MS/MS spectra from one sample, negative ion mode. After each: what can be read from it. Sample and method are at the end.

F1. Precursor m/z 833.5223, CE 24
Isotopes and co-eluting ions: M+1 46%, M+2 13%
strong (>30%): 241.012 [C6H10O8P-] 253.218 [C16H29O2-] 281.249 [C18H33O2-] 833.521 [C43H78O13P- (precursor)]
medium (5-30%): 152.994 223.002 [C6H8O7P-] 282.254 295.227 389.212 [C19H34O6P-] 417.244 [C28H33O3-] 579.294 [C27H48O11P-]
weak (<5%): 61.987 78.958 254.221 297.039 [C9H14O9P-] 551.263 [C25H44O11P-] 580.306 755.746
Call: Fragments are those of a phosphatidylinositol. Mass fits PI 16:1_18:1, C43H79O13P, as [M-H]-. Eluted at 646 s.

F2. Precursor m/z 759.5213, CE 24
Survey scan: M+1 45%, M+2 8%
strong (>30%): 61.987 267.234 [C17H31O2-] 281.249 [C18H33O2-]
medium (5-30%): 71.005 72.069 101.000 [H6O4P-] 282.856 290.975 596.531 627.532
Call: Ion formula C41H76O10P-; adduct and structure open. Likely class: Glycerophospholipids. Eluted at 646 s.

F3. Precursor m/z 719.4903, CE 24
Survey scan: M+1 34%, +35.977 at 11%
strong (>30%): 227.202 [C14H27O2-] 281.249 [C18H33O2-] 719.487 [C38H72O10P- (precursor)]
medium (5-30%): 61.987 78.071 92.073 92.078 152.995 187.955 282.253 363.199
weak (<5%): 68.048
Call: PG 14:0_18:1, C38H73O10P, [M-H]-; phosphatidylglycerol (or its isomer BMP) by its class-specific fragments. Eluted at 649 s.

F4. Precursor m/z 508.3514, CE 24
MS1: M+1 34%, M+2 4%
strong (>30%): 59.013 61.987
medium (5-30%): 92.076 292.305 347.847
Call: Unknown. Eluted at 650 s.

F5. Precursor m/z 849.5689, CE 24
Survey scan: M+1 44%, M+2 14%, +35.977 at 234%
strong (>30%): 311.296 [C20H39O2-] 327.234 [C22H31O2-]
medium (5-30%): 283.244 [C21H31-] 312.300 328.238 849.570 [C48H82O10P- (precursor)]
weak (<5%): 152.995 229.194 284.247
Call: Head-group and chain ions give phosphatidylglycerol (or its isomer BMP): PG 20:0_22:6, C48H83O10P, [M-H]-. Eluted at 651 s.

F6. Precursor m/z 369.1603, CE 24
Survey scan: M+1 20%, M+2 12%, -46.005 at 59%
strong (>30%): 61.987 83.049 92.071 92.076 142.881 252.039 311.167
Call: Unknown. Eluted at 651 s.

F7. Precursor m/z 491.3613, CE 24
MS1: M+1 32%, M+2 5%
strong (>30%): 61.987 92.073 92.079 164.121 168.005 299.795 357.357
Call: No confident match or formula. Eluted at 653 s.

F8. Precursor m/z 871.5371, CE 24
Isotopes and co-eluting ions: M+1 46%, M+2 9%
strong (>30%): 241.012 [C6H10O8P-] 303.234 [C20H31O2-] 871.540 [C46H80O13P- (precursor)]
medium (5-30%): 61.987 92.071 92.077 144.953 152.995 [C3H6O5P-] 264.778 269.250 [C17H33O2-] 279.831 368.108 405.242 [C20H38O6P-] 567.291
Call: Lipid: PI 17:0_20:4 (C46H81O13P, [M-H]-). Eluted at 653 s.

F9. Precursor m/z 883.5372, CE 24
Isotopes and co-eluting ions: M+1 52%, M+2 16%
strong (>30%): 241.012 [C6H10O8P-] 283.265 [C18H35O2-] 301.218 [C20H29O2-] 883.537 [C47H80O13P- (precursor)]
medium (5-30%): 78.958 152.995 223.001 [C6H8O7P-] 257.228 [C19H29-] 284.268 297.038 [C9H14O9P-] 302.222 419.258 [C21H40O6P-] 581.311 [C27H50O11P-]
weak (<5%): 259.024 [C6H12O9P-] 315.051 [C16H11O7-] 420.262 582.318 599.322 [C27H52O12P-]
Call: Head-group and chain ions give phosphatidylinositol: PI 18:0_20:5, C47H81O13P, [M-H]-. Eluted at 654 s.

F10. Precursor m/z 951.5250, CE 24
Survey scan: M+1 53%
strong (>30%): 883.536 [C47H80O13P- (CHNaO2 lost)] 884.541
medium (5-30%): 152.995 241.012 283.265 [C18H35O2-] 301.218 [C20H29O2-] 419.257 420.263 581.312 626.557 761.818 883.363
weak (<5%): 78.958 92.074 111.086 145.834 267.130 311.941
Call: Lipid PI 38:5 (C47H81O13P, [M-H+HCOONa]-); chains and positions are not fixed. Another ion of the same compound would help confirm this. Eluted at 655 s.

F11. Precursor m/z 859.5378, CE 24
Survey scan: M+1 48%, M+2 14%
strong (>30%): 241.012 [C6H10O8P-] 859.536 [C45H80O13P- (precursor)]
medium (5-30%): 152.995 [C3H6O5P-] 223.001 [C6H8O7P-] 255.234 [C16H31O2-] 277.218 [C18H29O2-] 279.234 [C18H31O2-] 281.249 [C18H33O2-] 283.265 [C18H35O2-] 297.038 [C9H14O9P-] 305.249 [C20H33O2-] 391.227 [C19H36O6P-] 419.258 [C21H40O6P-] 553.280 [C25H46O11P-] 581.312 [C27H50O11P-]
weak (<5%): 78.958 259.023 [C6H12O9P-] 417.242 [C21H38O6P-]
Call: Lipid: PI 36:3 (C45H81O13P, [M-H]-). Eluted at 661 s.

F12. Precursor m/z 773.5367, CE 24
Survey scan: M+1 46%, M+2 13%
strong (>30%): 281.249 [C18H33O2-]
medium (5-30%): 152.995 [C3H6O5P-] 255.234 [C16H31O2-] 282.253 305.249 [C20H33O2-] 306.252 773.534 [C42H78O10P- (precursor)]
weak (<5%): 279.233 [C18H31O2-] 771.513
Call: phosphatidylglycerol (or its isomer BMP); PG 18:1_18:1; C42H79O10P; [M-H]-. Eluted at 661 s.

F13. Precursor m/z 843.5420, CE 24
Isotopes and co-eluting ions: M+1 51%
strong (>30%): 241.012 [C6H10O8P-] 303.234 [C20H31O2-] 377.247 [C19H38O5P-] 843.541 [C45H80O12P- (precursor)]
medium (5-30%): 61.987 78.958 92.071 92.077 223.002 [C6H8O7P-] 259.245 281.250 295.229 [C18H31O3-] 304.237 319.228 [C20H31O3-] 539.299 [C25H48O10P-] 782.541
weak (<5%): 282.254 300.769
Call: Likely formula C45H81O12P ([M-H]-, ion C45H80O12P-). Likely class: Glycerophospholipids. Eluted at 661 s.

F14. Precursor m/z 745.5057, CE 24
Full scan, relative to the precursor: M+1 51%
strong (>30%): 255.235 279.234 [C18H31O2-] 281.250 [C18H33O2-] 745.503 [C40H74O10P- (precursor)]
medium (5-30%): 61.987 92.075 152.995 [C3H6O5P-] 210.987 [CH8O10P-] 235.181 253.218 [C16H29O2-] 280.238 282.253 595.071 614.539 709.681
Call: PG 34:2, C40H75O10P, [M-H]-; phosphatidylglycerol (or its isomer BMP) by its class-specific fragments. Eluted at 662 s.

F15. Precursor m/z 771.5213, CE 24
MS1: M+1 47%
strong (>30%): 255.234 [C16H31O2-] 305.249 [C20H33O2-]
medium (5-30%): 152.995 [C3H6O5P-] 279.234 [C18H31O2-] 281.249 [C18H33O2-] 306.253 771.522 [C42H76O10P- (precursor)]
weak (<5%): 256.237
Call: phosphatidylglycerol (or its isomer BMP); PG 16:0_20:3; C42H77O10P; [M-H]-. Chain lengths come from the fragments; sn-positions and double-bond positions are open. Eluted at 662 s.

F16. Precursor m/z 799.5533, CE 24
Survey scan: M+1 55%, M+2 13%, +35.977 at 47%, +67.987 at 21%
strong (>30%): 281.249 [C18H33O2-] 283.266 [C18H35O2-] 305.249 [C20H33O2-] 307.265 [C20H35O2-]
medium (5-30%): 92.077 111.875 141.891 232.258 306.252 390.159
Call: Likely formula C44H81O10P ([M-H]-, ion C44H80O10P-). Likely class: Glycerophospholipids. Eluted at 663 s.

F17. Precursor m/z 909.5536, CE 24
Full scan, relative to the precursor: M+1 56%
strong (>30%): 241.012 [C6H10O8P-] 283.267 909.553 [C49H82O13P- (precursor)]
medium (5-30%): 78.958 101.065 152.995 [C3H6O5P-] 223.003 [C6H8O7P-] 284.271 327.234 [C22H31O2-] 328.237 419.257 [C21H40O6P-] 581.311 582.316
weak (<5%): 229.197 [C17H25-] 259.025 [C13H7O6-] 297.040 [C16H9O6-] 599.324 625.284
Call: PI 40:6, C49H83O13P, [M-H]- (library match). Belongs to phosphatidylinositol. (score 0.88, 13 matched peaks). Eluted at 665 s.

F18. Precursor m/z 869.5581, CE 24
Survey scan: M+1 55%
strong (>30%): 329.249 [C22H33O2-] 377.249 [C26H33O2-] 869.558 [C47H82O12P- (precursor)]
medium (5-30%): 223.001 [C6H8O7P-] 241.012 [C6H10O8P-] 281.249 [C18H33O2-] 303.234 [C20H31O2-] 319.229 [C20H31O3-] 330.253 403.261 539.298 565.315 [C27H50O10P-]
weak (<5%): 328.893 336.889 355.032 378.250 433.830 748.768
Call: Ion formula C47H82O12P-; adduct and structure open. Likely class: Glycerophospholipids. Eluted at 665 s.

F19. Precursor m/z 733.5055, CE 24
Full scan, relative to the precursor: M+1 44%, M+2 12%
strong (>30%): 241.217 [C15H29O2-] 281.249 [C18H33O2-] 733.511 [C39H74O10P- (precursor)]
medium (5-30%): 61.987 92.072 92.077 152.995 [C3H6O5P-] 171.008 242.222 255.235 267.234 [C17H31O2-] 282.253
Call: Head-group and chain ions give phosphatidylglycerol (or its isomer BMP): PG 15:0_18:1, C39H75O10P, [M-H]-. Eluted at 666 s.

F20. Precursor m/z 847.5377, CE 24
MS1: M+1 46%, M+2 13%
strong (>30%): 241.013 [C6H10O8P-] 279.234 [C18H31O2-] 281.249 [C18H33O2-] 847.536 [C44H80O13P- (precursor)]
medium (5-30%): 61.987 84.049 92.076 144.858 149.095 152.995 [C3H6O5P-] 160.855 216.193 223.002 [C6H8O7P-] 267.236 269.248 [C17H33O2-] 724.164
Call: Level 3: PI 17:0_18:2 | C44H81O13P | [M-H]-. Eluted at 671 s.

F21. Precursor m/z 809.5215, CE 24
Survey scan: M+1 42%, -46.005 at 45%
strong (>30%): 61.987 92.073 255.234 [C16H31O2-] 809.524 [C41H78O13P- (precursor)]
medium (5-30%): 64.023 66.970 92.078 241.012 [C6H10O8P-] 362.205 [C28H26-•] 799.478
Call: Head-group and chain ions give phosphatidylinositol: PI 16:0_16:0, C41H79O13P, [M-H]-. Eluted at 672 s.

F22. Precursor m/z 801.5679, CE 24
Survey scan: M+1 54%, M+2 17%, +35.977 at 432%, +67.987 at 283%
strong (>30%): 279.234 [C18H31O2-] 311.297 [C20H39O2-] 801.566 [C44H82O10P- (precursor)]
medium (5-30%): 76.096 83.024 92.071 92.076 176.820 280.236 312.298 425.462 490.122
Call: Likely formula C44H83O10P ([M-H]-, ion C44H82O10P-). Likely class: Glycerophospholipids. Eluted at 673 s.

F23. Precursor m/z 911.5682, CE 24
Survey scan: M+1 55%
strong (>30%): 241.012 [C6H10O8P-] 283.265 [C18H35O2-] 329.250 [C22H33O2-] 911.568 [C49H84O13P- (precursor)]
medium (5-30%): 152.995 [C3H6O5P-] 223.002 [C6H8O7P-] 284.268 297.038 [C9H14O9P-] 330.253 419.258 [C21H40O6P-] 581.311 [C27H50O11P-]
weak (<5%): 78.958 242.017 259.025 [C13H7O6-] 315.051 [C16H11O7-] 582.318 599.323 [C27H52O12P-] 627.297
Call: [M-H]- of PI 18:0_22:5, C49H85O13P (rule-based lipid annotation). Eluted at 676 s.

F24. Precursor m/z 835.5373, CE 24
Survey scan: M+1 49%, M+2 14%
strong (>30%): 241.012 [C6H10O8P-] 255.233 [C16H31O2-] 281.249 [C18H33O2-] 835.537 [C43H80O13P- (precursor)]
medium (5-30%): 152.995 223.001 [C6H8O7P-] 256.237 283.265 [C18H35O2-] 297.039 [C9H14O9P-] 391.227 [C19H36O6P-] 553.281 [C25H46O11P-]
weak (<5%): 78.958 253.218 [C16H29O2-] 259.024 282.254 417.241 [C21H38O6P-] 554.285 571.291 [C25H48O12P-]
Call: PI 16:0_18:1, C43H81O13P, [M-H]-; phosphatidylinositol by its class-specific fragments. Eluted at 679 s.

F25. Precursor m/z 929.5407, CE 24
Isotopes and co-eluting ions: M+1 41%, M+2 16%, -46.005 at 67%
strong (>30%): 861.552 [C45H82O13P- (CHNaO2 lost)] 862.554
medium (5-30%): 152.995 241.012 276.085 279.235 281.251 346.132 417.245 [C28H33O3-] 579.297
weak (<5%): 78.958 223.004 355.182
Call: Ion formula C46H83NaO15P-; adduct and structure open. Likely class: Glycerophospholipids. Another ion of the same compound would help confirm this. Eluted at 679 s.

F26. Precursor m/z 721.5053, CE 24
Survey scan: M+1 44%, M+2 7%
strong (>30%): 255.234 [C16H31O2-]
medium (5-30%): 83.024 92.072 152.995 256.237 721.508 [C38H74O10P- (precursor)]
weak (<5%): 61.987 171.006 227.201 [C14H27O2-] 239.019 283.266 391.229 [C26H31O3-] 396.827 465.264 689.636
Call: Level 3: PG 16:0_16:0 | C38H75O10P | [M-H]-. Eluted at 680 s.

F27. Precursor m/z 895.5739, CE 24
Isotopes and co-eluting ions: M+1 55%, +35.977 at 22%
strong (>30%): 895.572 [C49H84O12P- (precursor)]
medium (5-30%): 65.970 78.059 92.075 241.012 [C6H10O8P-] 283.242 327.234 [C22H31O2-] 328.236 405.278 [C21H42O5P-] 406.284 519.378 567.331 [C27H52O10P-] 610.936 771.385
Call: Likely formula C49H85O12P ([M-H]-, ion C49H84O12P-). Likely class: Glycerophospholipids. Eluted at 681 s.

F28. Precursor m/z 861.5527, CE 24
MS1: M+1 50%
strong (>30%): 241.012 [C6H10O8P-] 281.249 [C18H33O2-] 861.553 [C45H82O13P- (precursor)]
medium (5-30%): 152.995 [C3H6O5P-] 223.002 [C6H8O7P-] 279.234 [C18H31O2-] 283.265 [C18H35O2-] 297.039 [C9H14O9P-] 417.243 [C21H38O6P-] 419.258 [C21H40O6P-] 579.297 581.311 [C27H50O11P-]
weak (<5%): 78.958 259.024 280.239 282.253 284.270 580.302
Call: Fragments are those of a phosphatidylinositol. Mass fits PI 36:2, C45H83O13P, as [M-H]-. Possibly an in-source product of F25. Eluted at 683 s.

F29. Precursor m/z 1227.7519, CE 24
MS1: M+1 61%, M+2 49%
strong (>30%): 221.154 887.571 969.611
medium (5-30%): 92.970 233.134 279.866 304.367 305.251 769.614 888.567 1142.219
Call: Not annotated. Eluted at 685 s.

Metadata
Sample origin: Homo sapiens
Acquired on: Thermo Q Exactive Orbitrap
Genotype: IFITM3 overexpression
Material: cultured cells
Strain: THP1
Sample: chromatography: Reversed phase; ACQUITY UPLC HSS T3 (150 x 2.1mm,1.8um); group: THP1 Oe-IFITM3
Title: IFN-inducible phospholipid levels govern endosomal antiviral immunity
